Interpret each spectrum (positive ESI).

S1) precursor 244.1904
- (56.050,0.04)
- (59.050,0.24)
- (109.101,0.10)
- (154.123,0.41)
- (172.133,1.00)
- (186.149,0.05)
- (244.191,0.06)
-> Composition C13H26NO3+; not identified further. Elutes at 144 s.
Peak formulas, by exact mass: 59.050 = C3H7O+; 109.101 = C8H13+; 154.123 = C9H16NO+; 172.133 = C9H18NO2+; 186.149 = C10H20NO2+; 244.191 = C13H26NO3+ (precursor)

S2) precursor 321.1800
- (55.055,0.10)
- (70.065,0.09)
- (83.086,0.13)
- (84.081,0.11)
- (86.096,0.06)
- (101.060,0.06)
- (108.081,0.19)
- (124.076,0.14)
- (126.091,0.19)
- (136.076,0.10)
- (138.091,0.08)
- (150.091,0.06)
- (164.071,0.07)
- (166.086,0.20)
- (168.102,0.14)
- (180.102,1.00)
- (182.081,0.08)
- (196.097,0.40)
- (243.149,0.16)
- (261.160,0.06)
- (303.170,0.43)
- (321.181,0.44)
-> Ion formula probably C17H25N2O4+. Elutes at 144 s.
Peak formulas, by exact mass: 55.055 = C4H7+; 70.065 = C4H8N+; 83.086 = C6H11+; 84.081 = C5H10N+; 86.096 = C5H12N+; 101.060 = C5H9O2+; 108.081 = C7H10N+; 124.076 = C7H10NO+; 126.091 = C7H12NO+; 136.076 = C8H10NO+; 138.091 = C8H12NO+; 150.091 = C9H12NO+; 164.071 = C9H10NO2+; 166.086 = C9H12NO2+; 168.102 = C9H14NO2+; 180.102 = C10H14NO2+; 182.081 = C9H12NO3+; 196.097 = C10H14NO3+; 243.149 = C15H19N2O+; 261.160 = C15H21N2O2+; 303.170 = C17H23N2O3+; 321.181 = C17H25N2O4+ (precursor)

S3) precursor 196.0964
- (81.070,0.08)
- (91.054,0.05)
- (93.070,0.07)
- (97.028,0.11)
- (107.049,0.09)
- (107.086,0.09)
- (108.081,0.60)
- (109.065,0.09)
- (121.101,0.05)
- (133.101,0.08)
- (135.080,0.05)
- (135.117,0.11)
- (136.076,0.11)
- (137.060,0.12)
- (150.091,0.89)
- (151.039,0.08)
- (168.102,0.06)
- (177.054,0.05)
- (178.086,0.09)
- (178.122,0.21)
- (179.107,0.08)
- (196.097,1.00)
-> Composition C10H14NO3+; not identified further. Elutes at 145 s.
Peak formulas, by exact mass: 81.070 = C6H9+; 91.054 = C7H7+; 93.070 = C7H9+; 97.028 = C5H5O2+; 107.049 = C7H7O+; 107.086 = C8H11+; 108.081 = C7H10N+; 109.065 = C7H9O+; 135.080 = C9H11O+; 136.076 = C8H10NO+; 137.060 = C8H9O2+; 150.091 = C9H12NO+; 151.039 = C8H7O3+; 168.102 = C9H14NO2+; 178.086 = C10H12NO2+; 196.097 = C10H14NO3+ (precursor)

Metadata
Organism or sample type: Homo sapiens
MS platform: Q Exactive
Extract: ethanol-water (9:1)
Method: C18 positive ESI, Q Exactive
Material: feces
Clinical group: healthy
Study: Amerindians UrbanizationGradient
Accession: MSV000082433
